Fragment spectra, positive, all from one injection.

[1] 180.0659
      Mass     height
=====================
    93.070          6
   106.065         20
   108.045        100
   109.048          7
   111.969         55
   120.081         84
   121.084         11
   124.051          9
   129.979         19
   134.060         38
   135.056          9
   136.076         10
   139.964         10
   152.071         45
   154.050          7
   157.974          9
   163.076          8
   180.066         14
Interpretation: Peaks explained: 152.071 C8H10NO2+, 134.060 C8H8NO+, 108.045 C6H6NO+, 106.065 C7H8N+. Composition C9H10NO3+; not identified further. It comes off at 88 s.
Ranked candidates: 12% 2-[2-formyl-5-(hydroxymethyl)pyrrol-1-yl]propanoic acid, CC(C(=O)O)n1c(C=O)ccc1CO as [M+H-H2O]+ (in silico); 8% CC1C(=O)OCc2ccc(C=O)n21 as [M+H]+; 80% not listed

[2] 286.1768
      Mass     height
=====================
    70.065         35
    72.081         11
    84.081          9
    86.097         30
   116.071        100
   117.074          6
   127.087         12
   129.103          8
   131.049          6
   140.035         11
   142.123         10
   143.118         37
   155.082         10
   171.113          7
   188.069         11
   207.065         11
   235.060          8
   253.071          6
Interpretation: Peaks explained: 143.118 C7H15N2O+, 127.087 C6H11N2O+, 116.071 C5H10NO2+, 86.097 C5H12N+, 72.081 C4H10N+, 70.065 C4H8N+. Likely formula C13H23N3O4 ([M+H]+, ion C13H24N3O4+). Likely class: Carboxylic acids and derivatives. It comes off at 90 s.
Ranked candidates for C13H23N3O4 [M+H]+: 46% Gly-Ile-Pro, CCC(C)C(NC(=O)CN)C(=O)N1CCCC1C(=O)O; 4% Gly-Leu-Pro, CC(C)CC(NC(=O)CN)C(=O)N1CCCC1C(=O)O; 50% not listed

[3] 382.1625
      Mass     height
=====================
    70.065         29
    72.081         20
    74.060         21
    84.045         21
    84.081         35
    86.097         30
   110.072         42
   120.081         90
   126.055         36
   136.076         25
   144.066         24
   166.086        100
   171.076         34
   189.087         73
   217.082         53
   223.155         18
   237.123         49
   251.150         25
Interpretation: Assigned ions: 237.123 C12H17N2O3+, 217.082 C8H13N2O5+, 189.087 C7H13N2O4+, 166.086 C9H12NO2+, 120.081 C8H10N+, 110.072 C5H8N3+. Likely formula C17H23N3O7 ([M+H]+, ion C17H24N3O7+). It comes off at 90 s.
Ranked candidates for C17H23N3O7 [M+H]+: 48% Ser-Glu-Phe, NC(CO)C(=O)NC(CCC(=O)O)C(=O)NC(Cc1ccccc1)C(=O)O; 52% not listed

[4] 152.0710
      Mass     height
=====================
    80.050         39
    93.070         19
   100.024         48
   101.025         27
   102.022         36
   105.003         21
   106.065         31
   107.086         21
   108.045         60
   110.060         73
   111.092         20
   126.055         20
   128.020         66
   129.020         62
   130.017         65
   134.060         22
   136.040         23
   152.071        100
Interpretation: Composition C8H10NO2+; not identified further. May be an in-source fragment. It comes off at 90 s.

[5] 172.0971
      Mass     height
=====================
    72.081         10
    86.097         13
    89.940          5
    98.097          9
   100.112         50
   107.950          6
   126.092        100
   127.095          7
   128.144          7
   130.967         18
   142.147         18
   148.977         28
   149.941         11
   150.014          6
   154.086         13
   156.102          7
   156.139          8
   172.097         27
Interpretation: Fragment formulas: 126.092 C7H12NO+, 100.112 C6H14N+. Composition C8H14NO3+; not identified further. It comes off at 93 s.

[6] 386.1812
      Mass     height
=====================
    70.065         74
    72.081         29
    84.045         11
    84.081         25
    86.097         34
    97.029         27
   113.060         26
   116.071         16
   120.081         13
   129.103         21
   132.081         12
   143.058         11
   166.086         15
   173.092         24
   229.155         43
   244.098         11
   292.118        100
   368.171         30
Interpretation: Main product ions: 292.118 C15H18NO5+, 86.097 C5H12N+, 70.065 C4H8N+. Likely formula C18H27NO8 ([M+H]+, ion C18H28NO8+). Likely class: Carboxylic acids and derivatives. It comes off at 93 s.

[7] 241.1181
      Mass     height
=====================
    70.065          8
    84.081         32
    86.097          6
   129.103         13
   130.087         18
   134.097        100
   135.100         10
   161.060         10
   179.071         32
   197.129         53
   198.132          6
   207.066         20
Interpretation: Fragments: 197.129 C10H17N2O2+, 179.071 C10H11O3+, 134.097 C9H12N+. Ion formula probably C11H17N2O4+. It comes off at 97 s.

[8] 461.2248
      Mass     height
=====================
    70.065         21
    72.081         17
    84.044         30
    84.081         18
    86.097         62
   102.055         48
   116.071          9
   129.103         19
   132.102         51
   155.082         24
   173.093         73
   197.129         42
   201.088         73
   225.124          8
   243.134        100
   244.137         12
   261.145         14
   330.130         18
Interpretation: Fragment formulas: 243.134 C11H19N2O4+, 201.088 C8H13N2O4+. Likely formula C19H32N4O9 ([M+H]+, ion C19H33N4O9+). Likely class: Polypeptides. It comes off at 99 s.

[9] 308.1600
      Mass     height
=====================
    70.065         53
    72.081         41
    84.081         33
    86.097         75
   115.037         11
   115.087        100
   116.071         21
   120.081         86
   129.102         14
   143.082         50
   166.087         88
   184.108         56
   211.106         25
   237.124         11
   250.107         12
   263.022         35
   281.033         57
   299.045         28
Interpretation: Likely formula C15H21N3O4 ([M+H]+, ion C15H22N3O4+). It comes off at 99 s.

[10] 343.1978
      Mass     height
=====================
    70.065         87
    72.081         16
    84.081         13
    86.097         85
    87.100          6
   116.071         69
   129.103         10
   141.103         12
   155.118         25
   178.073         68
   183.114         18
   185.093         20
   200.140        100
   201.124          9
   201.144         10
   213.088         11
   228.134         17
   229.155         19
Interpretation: Fragment formulas: 200.140 C9H18N3O2+, 86.097 C5H12N+, 70.065 C4H8N+. Likely formula C15H26N4O5 ([M+H]+, ion C15H27N4O5+). Likely class: Carboxylic acids and derivatives. It comes off at 99 s.
Ranked candidates for C15H26N4O5 [M+H]+: 11% Asn-Ile-Pro, CCC(C)C(NC(=O)C(N)CC(N)=O)C(=O)N1CCCC1C(=O)O; 6% Asn-Leu-Pro, CC(C)CC(NC(=O)C(N)CC(N)=O)C(=O)N1CCCC1C(=O)O; 83% not listed

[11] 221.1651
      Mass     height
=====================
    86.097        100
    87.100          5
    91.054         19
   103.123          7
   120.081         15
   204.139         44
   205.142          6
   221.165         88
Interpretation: Peaks explained: 204.139 C13H18NO+, 91.054 C7H7+, 86.097 C5H12N+. Likely formula C13H20N2O ([M+H]+, ion C13H21N2O+). Likely class: Benzene and substituted derivatives. It comes off at 99 s.
Ranked candidates for C13H20N2O [M+H]+: 23% N-(5-aminopentyl)-2-phenylacetamide, NCCCCCNC(=O)Cc1ccccc1 (in silico); 77% not listed

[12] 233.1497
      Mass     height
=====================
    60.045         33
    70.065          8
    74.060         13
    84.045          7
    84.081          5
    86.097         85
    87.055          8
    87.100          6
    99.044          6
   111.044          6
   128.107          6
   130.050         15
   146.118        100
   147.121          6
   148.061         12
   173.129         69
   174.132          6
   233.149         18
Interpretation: Peaks explained: 173.129 C8H17N2O2+, 146.118 C7H16NO2+, 86.097 C5H12N+. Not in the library, but it fragments like Ser-Ile (CCC(C)C(NC(=O)C(N)CO)C(=O)O) offset by +14.0157 = +CH2. Likely C10H20N2O4, observed as [M+H]+. Probably one more CH2 (methylated form or homolog); the site is not known. The formula is firmer than the structure. It comes off at 100 s.

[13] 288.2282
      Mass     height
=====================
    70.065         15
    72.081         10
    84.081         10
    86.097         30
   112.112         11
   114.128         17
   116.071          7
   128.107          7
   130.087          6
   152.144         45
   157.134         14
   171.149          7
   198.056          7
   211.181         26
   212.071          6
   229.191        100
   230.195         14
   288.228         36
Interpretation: Assigned ions: 229.191 C12H25N2O2+, 211.181 C12H23N2O+, 152.144 C10H18N+, 86.097 C5H12N+. Ion formula probably C14H30N3O3+. Likely class: Carboxylic acids and derivatives. It comes off at 101 s.

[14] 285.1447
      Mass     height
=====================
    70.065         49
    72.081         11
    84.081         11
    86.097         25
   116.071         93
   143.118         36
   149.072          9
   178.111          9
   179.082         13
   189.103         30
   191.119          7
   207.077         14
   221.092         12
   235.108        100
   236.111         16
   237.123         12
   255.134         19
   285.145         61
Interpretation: Likely formula C13H20N2O5 ([M+H]+, ion C13H21N2O5+). It comes off at 104 s.

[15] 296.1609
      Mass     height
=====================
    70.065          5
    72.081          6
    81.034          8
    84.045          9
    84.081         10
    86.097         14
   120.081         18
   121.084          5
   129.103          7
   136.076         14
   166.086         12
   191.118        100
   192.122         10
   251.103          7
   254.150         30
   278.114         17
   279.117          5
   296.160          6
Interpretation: Likely formula C14H18N2O4 ([M+NH4]+, ion C14H22N3O4+). It comes off at 105 s.
Ranked candidates for C14H18N2O4 [M+NH4]+: 10% 2-(2-acetamidopropanoylamino)-3-phenylpropanoic acid, CC(=O)NC(C)C(=O)NC(Cc1ccccc1)C(=O)O; 90% not listed

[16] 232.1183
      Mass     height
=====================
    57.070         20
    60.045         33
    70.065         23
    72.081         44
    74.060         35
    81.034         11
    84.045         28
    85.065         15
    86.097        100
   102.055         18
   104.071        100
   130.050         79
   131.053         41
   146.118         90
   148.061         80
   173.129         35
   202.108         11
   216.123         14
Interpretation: Assigned ions: 104.071 C4H10NO2+, 86.097 C5H12N+. Likely formula C10H17NO5 ([M+H]+, ion C10H18NO5+). Likely class: Carboxylic acids and derivatives. It comes off at 105 s.
Ranked candidates for C10H17NO5 [M+H]+: 13% CC(C)CC(=O)NC(CCC(=O)O)C(=O)O; 87% not listed

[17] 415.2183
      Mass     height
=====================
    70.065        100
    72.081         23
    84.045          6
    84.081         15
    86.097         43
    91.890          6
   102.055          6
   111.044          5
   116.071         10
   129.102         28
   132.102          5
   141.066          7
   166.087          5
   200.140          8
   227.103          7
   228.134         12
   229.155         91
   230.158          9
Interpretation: Peaks explained: 229.155 C11H21N2O3+, 129.102 C6H13N2O+, 86.097 C5H12N+, 70.065 C4H8N+. Likely formula C18H30N4O7 ([M+H]+, ion C18H31N4O7+). It comes off at 105 s.

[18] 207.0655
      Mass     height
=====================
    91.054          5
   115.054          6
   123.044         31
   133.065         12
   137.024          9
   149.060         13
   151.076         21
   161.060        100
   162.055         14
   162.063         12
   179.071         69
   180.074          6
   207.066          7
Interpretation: Assigned ions: 179.071 C10H11O3+, 161.060 C10H9O2+, 123.044 C7H7O2+. Composition C11H11O4+; not identified further. It comes off at 108 s.

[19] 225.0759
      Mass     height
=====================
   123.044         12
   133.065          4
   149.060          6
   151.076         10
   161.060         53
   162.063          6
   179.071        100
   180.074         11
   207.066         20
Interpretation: Fragment formulas: 179.071 C10H11O3+, 161.060 C10H9O2+. Likely formula C11H12O5 ([M+H]+, ion C11H13O5+). It comes off at 108 s.

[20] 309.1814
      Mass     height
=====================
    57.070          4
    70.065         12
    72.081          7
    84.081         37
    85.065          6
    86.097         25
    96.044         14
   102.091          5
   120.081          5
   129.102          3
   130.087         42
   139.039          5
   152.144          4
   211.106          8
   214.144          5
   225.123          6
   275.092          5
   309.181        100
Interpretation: Fragments: 130.087 C6H12NO2+, 96.044 C5H6NO+, 86.097 C5H12N+, 84.081 C5H10N+. Ion formula probably C16H25N2O4+. It comes off at 109 s.

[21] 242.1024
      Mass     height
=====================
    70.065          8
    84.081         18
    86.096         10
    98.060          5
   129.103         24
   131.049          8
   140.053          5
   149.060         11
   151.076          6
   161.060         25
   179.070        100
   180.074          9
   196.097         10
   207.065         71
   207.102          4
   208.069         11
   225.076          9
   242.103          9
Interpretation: Fragments: 207.065 C11H11O4+, 179.070 C10H11O3+. Composition C11H16NO5+; not identified further. It comes off at 110 s.

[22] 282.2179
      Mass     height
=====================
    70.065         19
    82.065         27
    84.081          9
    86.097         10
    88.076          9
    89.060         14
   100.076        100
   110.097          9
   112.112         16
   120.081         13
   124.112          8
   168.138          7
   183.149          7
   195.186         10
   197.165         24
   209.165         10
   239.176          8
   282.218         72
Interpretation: Assigned ions: 197.165 C11H21N2O+, 100.076 C5H10NO+, 82.065 C5H8N+, 70.065 C4H8N+. Composition C15H28N3O2+; not identified further. It comes off at 114 s.

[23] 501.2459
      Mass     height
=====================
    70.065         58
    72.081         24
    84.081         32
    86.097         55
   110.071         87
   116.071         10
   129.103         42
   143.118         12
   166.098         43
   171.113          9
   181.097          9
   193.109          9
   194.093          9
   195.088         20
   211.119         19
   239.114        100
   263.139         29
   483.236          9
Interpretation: Main product ions: 239.114 C10H15N4O3+, 110.071 C5H8N3+, 86.097 C5H12N+, 70.065 C4H8N+. Likely formula C24H32N6O6 ([M+H]+, ion C24H33N6O6+). Likely class: Polypeptides. It comes off at 114 s.
Ranked candidates for C24H32N6O6 [M+H]+: 21% CC(O)C(NC(=O)C(N)Cc1cnc[nH]1)C(=O)N1CCCC1C(=O)NC(Cc1ccccc1)C(=O)O (in silico); 79% not listed

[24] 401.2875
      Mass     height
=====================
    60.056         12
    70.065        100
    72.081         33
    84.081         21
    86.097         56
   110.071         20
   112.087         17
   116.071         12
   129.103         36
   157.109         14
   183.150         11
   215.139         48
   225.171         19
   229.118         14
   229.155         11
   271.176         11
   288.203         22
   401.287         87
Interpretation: Fragment formulas: 86.097 C5H12N+, 70.065 C4H8N+. isoleucylleucylarginine, CCC(C)C(N)C(=O)NC(CC(C)C)C(=O)NC(CCCN=C(N)N)C(=O)O or a close isomer (C18H36N6O4, [M+H]+). Likely class: Polypeptides. It comes off at 117 s.

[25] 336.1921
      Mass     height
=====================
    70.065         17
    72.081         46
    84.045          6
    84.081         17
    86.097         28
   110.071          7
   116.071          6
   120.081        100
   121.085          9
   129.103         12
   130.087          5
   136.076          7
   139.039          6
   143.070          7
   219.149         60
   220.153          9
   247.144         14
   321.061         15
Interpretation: Fragment formulas: 219.149 C13H19N2O+, 120.081 C8H10N+, 72.081 C4H10N+. Likely formula C17H25N3O4 ([M+H]+, ion C17H26N3O4+). It comes off at 117 s.
Ranked candidates for C17H25N3O4 [M+H]+: 45% Phe-Val-Ala, CC(NC(=O)C(NC(=O)C(N)Cc1ccccc1)C(C)C)C(=O)O; 8% Phe-Ala-Val, CC(NC(=O)C(N)Cc1ccccc1)C(=O)NC(C(=O)O)C(C)C; 47% not listed

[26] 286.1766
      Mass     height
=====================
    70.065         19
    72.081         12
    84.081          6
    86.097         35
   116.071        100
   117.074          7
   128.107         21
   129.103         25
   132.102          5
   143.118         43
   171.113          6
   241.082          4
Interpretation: Fragments: 143.118 C7H15N2O+, 116.071 C5H10NO2+. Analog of Leucylproline (CC(C)CC(N)C(=O)N1CCCC1C(=O)O); mass difference +57.0215, +C2H3NO. So [M+H]+ of C13H23N3O4. The scaffold is a hypothesis. It comes off at 120 s.

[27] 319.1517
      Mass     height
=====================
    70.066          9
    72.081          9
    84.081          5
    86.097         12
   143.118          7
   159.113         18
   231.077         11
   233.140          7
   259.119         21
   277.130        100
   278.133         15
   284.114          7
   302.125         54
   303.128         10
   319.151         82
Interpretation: Assigned ions: 302.125 C14H16N5O3+, 277.130 C13H17N4O3+, 259.119 C13H15N4O2+. Ion formula probably C14H19N6O3+. It comes off at 121 s.

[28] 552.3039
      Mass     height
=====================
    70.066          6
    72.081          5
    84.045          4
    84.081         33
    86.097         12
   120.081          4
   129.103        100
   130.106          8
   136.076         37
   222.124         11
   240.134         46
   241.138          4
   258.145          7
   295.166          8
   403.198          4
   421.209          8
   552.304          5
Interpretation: Assigned ions: 240.134 C11H18N3O3+, 136.076 C8H10NO+, 129.103 C6H13N2O+, 84.081 C5H10N+. Likely formula C26H41N5O8 ([M+H]+, ion C26H42N5O8+). Likely class: Polypeptides. It comes off at 122 s.
Ranked candidates for C26H41N5O8 [M+H]+: 6% CCC(C)C(NC(=O)C(Cc1ccc(O)cc1)NC(=O)C(CCCCN)NC(=O)C(N)CCC(=O)O)C(=O)O (in silico); 5% CC(C)CC(NC(=O)C(Cc1ccc(O)cc1)NC(=O)C(CCCCN)NC(=O)C(N)CCC(=O)O)C(=O)O (in silico); 89% not listed

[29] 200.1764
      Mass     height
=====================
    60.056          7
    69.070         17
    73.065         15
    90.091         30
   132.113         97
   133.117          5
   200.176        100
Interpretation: Fragments: 132.113 C5H14N3O+, 90.091 C4H12NO+, 73.065 C4H9O+, 69.070 C5H9+. Likely formula C10H21N3O ([M+H]+, ion C10H22N3O+). Likely class: Organonitrogen compounds. It comes off at 122 s.
Ranked candidates for C10H21N3O [M+H]+: 13% CC(C)=CCNC(=N)NCCCCO (in silico); 3% CC(C)=CCN(CCCCO)C(=N)N (in silico); 84% not listed

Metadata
Species: Homo sapiens
Acquired on: Q Exactive
Preparation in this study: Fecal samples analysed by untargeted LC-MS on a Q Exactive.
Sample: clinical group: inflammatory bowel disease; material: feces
Title: IBD Stool Samples Metabolomics
